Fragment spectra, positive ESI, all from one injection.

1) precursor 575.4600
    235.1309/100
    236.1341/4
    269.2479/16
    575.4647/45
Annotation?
No confident match or formula. Retention 7.4 min.

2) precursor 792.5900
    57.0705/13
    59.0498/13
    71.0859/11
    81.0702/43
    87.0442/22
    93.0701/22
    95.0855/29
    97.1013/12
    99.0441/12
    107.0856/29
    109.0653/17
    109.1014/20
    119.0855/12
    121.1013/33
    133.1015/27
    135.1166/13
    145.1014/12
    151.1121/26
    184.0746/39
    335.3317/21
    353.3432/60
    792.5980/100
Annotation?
Main product ions: 353.3432 C23H45O2+, 184.0746 C5H15NO4P+, 81.0702 C6H9+. Lipid: PC O-38:6 (C46H82NO7P, [M+H]+). Retention 7.4 min.

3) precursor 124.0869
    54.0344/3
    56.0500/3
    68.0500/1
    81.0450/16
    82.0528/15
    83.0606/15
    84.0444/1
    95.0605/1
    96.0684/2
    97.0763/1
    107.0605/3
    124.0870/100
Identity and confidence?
Peaks explained: 83.0606 C4H7N2+, 81.0450 C4H5N2+, 56.0500 C3H6N+, 54.0344 C3H4N+. Ion formula C6H10N3+; adduct and structure open. Retention 7.1 min.

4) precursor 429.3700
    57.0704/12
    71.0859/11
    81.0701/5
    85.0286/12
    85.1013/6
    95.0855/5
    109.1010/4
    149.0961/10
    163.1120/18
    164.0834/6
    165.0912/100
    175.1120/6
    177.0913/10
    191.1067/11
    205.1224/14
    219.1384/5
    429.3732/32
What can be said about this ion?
Ion formula C29H49O2+; adduct and structure open. Likely class: Prenol lipids. Retention 7.1 min.
Possible structures (probability): Cc1c(C)c2c(c(C)c1O)C=CC(C)(CCCC(C)CCCC(C)CCCC(C)C)O2 as [M+H]+ 0.12 | Tocopherylquinone, CC1=C(C)C(=O)C(CCC(C)(O)CCCC(C)CCCC(C)CCCC(C)C)=C(C)C1=O as [M+H-H2O]+ 0.09 | Cc1c(C)c2c(c(C)c1O)CCC(C)(CCCC(C)CCCC(C)CCCC(C)(C)O)O2 as [M+H-H2O]+ 0.04 | 13-hydroxy-alpha-tocopherol, Cc1c(C)c2c(c(C)c1O)CCC(C)(CCCC(C)CCCC(C)CCCC(C)CO)O2 as [M+H-H2O]+ 0.03 | something else 0.72

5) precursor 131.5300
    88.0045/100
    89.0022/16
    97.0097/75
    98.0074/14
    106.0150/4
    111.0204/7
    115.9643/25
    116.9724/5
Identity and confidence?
Unknown. Retention 7.6 min.

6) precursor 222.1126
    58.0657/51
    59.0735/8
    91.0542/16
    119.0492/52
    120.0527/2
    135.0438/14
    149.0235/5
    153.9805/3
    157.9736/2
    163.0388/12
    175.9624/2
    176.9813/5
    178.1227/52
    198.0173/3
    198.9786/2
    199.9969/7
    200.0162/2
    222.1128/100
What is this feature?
Ion formula C12H16NO3+; adduct and structure open. Retention 8.4 min.
Possible structures for C12H16NO3 [M]+ (probability): C[N+](C)(C)CC(=O)c1ccc(C(=O)O)cc1 (in silico) 0.10 | C[N+](C)(C)C(C(=O)O)C(=O)c1ccccc1 (in silico) 0.10 | something else 0.80

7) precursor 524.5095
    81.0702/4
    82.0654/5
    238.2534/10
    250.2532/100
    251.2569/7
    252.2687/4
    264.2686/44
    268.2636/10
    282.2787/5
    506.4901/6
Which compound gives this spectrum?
Unassigned. Retention 7.3 min.

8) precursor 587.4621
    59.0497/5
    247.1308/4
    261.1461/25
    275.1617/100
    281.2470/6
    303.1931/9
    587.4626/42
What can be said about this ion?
No confident match or formula. Retention 7.2 min.

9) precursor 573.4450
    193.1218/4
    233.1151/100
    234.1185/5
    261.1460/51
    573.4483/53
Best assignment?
No confident match or formula. Retention 7.1 min.

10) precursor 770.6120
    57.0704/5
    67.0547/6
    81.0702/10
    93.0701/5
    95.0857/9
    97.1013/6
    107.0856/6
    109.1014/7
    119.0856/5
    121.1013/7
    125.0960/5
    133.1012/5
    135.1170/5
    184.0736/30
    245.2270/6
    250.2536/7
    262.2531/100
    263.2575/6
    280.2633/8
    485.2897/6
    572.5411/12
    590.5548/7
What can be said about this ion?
Peaks explained: 572.5411 C38H70NO2+, 280.2633 C18H34NO+, 262.2531 C18H32N+, 250.2536 C17H32N+, 95.0857 C7H11+, 81.0702 C6H9+. C44H84NO9+; most likely C44H83NO9 as [M+H]+. No structure assigned. Likely class: Sphingolipids. Retention 7.3 min.

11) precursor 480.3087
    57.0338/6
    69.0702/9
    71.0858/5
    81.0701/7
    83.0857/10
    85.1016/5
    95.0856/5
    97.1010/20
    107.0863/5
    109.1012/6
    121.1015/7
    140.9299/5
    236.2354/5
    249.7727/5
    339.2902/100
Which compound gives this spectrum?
Level 3: LPE 18:1 | C23H46NO7P | [M+H]+. Retention 8.8 min.

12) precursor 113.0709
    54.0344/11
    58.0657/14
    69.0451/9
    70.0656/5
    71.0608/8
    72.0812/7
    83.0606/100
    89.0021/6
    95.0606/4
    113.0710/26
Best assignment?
Ion formula C5H9N2O+; adduct and structure open. Retention 7.2 min.
Possible structures for C5H8N2O [M+H]+ (probability): 2H-pyrimidin-1-ylmethanol, OCN1C=CC=NC1 0.24 | N#CCCN1COC1 (in silico) 0.03 | something else 0.73

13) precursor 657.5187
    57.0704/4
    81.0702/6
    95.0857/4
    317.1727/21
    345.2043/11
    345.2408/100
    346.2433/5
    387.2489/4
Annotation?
No confident match or formula. Retention 7.3 min.

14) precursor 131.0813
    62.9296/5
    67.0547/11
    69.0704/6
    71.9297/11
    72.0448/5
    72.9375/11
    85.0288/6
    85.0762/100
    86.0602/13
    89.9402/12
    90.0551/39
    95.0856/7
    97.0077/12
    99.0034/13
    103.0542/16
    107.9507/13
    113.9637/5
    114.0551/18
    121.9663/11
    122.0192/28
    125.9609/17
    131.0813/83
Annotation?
Ion formula C5H11N2O2+; adduct and structure open. Likely class: Carboxylic acids and derivatives. Retention 8.9 min.

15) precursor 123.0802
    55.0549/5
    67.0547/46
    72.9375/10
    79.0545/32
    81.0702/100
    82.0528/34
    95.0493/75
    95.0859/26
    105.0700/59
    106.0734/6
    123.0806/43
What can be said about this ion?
Main product ions: 105.0700 C8H9+, 95.0859 C7H11+, 95.0493 C6H7O+, 81.0702 C6H9+, 79.0545 C6H7+, 67.0547 C5H7+. Ion formula C8H11O+; adduct and structure open. Retention 8.9 min.

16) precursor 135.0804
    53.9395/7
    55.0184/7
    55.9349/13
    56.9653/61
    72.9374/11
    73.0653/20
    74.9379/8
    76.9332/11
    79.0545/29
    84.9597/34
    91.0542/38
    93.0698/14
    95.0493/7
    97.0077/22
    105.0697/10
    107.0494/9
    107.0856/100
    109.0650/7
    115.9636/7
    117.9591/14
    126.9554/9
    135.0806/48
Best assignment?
Ion formula C9H11O+; adduct and structure open. Retention 8.3 min.

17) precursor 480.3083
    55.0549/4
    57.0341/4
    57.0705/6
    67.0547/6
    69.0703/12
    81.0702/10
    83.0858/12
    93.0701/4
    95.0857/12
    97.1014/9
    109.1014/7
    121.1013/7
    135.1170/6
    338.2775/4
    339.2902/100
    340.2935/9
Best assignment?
Assigned ions: 339.2902 C21H39O3+, 95.0857 C7H11+, 83.0858 C6H11+, 69.0703 C5H9+. Fragments are those of a lysophosphatidylethanolamine. Mass fits LPE 18:1, C23H46NO7P, as [M+H]+. Retention 7.7 min.

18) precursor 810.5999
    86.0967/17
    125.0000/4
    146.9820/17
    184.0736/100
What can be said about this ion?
C46H85NO8P+; most likely C46H84NO8P as [M+H]+. No structure assigned. Likely class: Glycerophospholipids. Retention 7.7 min.

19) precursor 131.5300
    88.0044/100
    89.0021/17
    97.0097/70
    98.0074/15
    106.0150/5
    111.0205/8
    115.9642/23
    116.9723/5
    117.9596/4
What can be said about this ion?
No confident match or formula. Retention 7.3 min.

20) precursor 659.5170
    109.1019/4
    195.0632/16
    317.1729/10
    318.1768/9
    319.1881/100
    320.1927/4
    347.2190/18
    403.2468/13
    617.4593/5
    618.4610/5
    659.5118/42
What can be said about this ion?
Unassigned. Retention 7.4 min.

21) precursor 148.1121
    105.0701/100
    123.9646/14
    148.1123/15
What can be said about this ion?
Ion formula C10H14N+; adduct and structure open. Retention 7.8 min.

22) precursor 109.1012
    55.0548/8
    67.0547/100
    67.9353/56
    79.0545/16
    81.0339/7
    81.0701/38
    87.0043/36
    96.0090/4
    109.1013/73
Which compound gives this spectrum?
Ion formula C8H13+; adduct and structure open. Retention 8.6 min.
Possible structures for C8H12 [M+H]+ (probability): 4-Vinylcyclohexene, C=CC1CC=CCC1 0.06 | 1,3-Octadiene, C1=CCCCCC=C1 0.04 | something else 0.90

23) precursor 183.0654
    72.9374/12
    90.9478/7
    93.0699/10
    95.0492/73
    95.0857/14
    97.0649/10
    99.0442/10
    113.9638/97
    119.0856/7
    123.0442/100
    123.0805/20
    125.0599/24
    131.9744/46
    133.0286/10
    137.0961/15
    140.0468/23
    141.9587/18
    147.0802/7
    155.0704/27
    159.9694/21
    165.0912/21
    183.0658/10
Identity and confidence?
Fragments: 155.0704 C8H11O3+, 123.0442 C7H7O2+, 95.0492 C6H7O+. C9H11O4+; most likely C9H10O4 as [M+H]+. No structure assigned. Retention 8.5 min.
Possible structures for C9H10O4 [M+H]+ (probability): Syringaldehyde, COc1cc(C=O)cc(OC)c1O 0.39 | something else 0.61

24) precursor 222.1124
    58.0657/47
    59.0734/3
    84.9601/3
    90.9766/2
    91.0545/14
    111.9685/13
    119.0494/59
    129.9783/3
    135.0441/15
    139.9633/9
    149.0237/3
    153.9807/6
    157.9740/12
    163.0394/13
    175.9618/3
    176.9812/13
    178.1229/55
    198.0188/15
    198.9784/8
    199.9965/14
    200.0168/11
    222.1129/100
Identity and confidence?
Peaks explained: 178.1229 C11H16NO+, 163.0394 C9H7O3+, 135.0441 C8H7O2+, 119.0494 C8H7O+, 91.0545 C7H7+, 58.0657 C3H8N+. Ion formula C12H16NO3+; adduct and structure open. Retention 8.1 min.
Possible structures for C12H16NO3 [M]+ (probability): C[N+](C)(C)CC(=O)c1ccc(C(=O)O)cc1 (in silico) 0.10 | C[N+](C)(C)C(C(=O)O)C(=O)c1ccccc1 (in silico) 0.10 | something else 0.80

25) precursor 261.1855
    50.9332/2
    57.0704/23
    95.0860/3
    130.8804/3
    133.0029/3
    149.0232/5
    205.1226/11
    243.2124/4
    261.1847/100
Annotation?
Assigned ions: 205.1226 C13H17O2+, 57.0704 C4H9+. Ion formula C17H25O2+; adduct and structure open. Retention 8.8 min.
Possible structures for C17H24O2 [M+H]+ (probability): 1-(3,5-ditert-butyl-4-hydroxyphenyl)prop-2-en-1-one, C=CC(=O)c1cc(C(C)(C)C)c(O)c(C(C)(C)C)c1 0.06 | 6,8-ditert-butyl-3,4-dihydrochromen-2-one, CC(C)(C)c1cc2c(c(C(C)(C)C)c1)OC(=O)CC2 0.03 | CC(=O)c1cc(C(C)(C)C)c(C=O)c(C(C)(C)C)c1 (in silico) 0.03 | something else 0.88

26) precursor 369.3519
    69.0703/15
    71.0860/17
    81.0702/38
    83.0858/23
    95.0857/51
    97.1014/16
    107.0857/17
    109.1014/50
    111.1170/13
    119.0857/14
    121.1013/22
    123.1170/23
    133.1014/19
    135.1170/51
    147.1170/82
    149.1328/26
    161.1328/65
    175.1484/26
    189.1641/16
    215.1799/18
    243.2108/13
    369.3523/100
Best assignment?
Ion formula C27H45+; adduct and structure open. Likely class: Steroids and steroid derivatives. Retention 7.5 min.

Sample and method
Source: Homo sapiens
Mass spectrometer: Q Exactive
Clinical group: healthy
Extract: ethanol-water (9:1)
Method: C18 positive ESI, Q Exactive
Material: nasal cavity
Title: Amerindians UrbanizationGradient
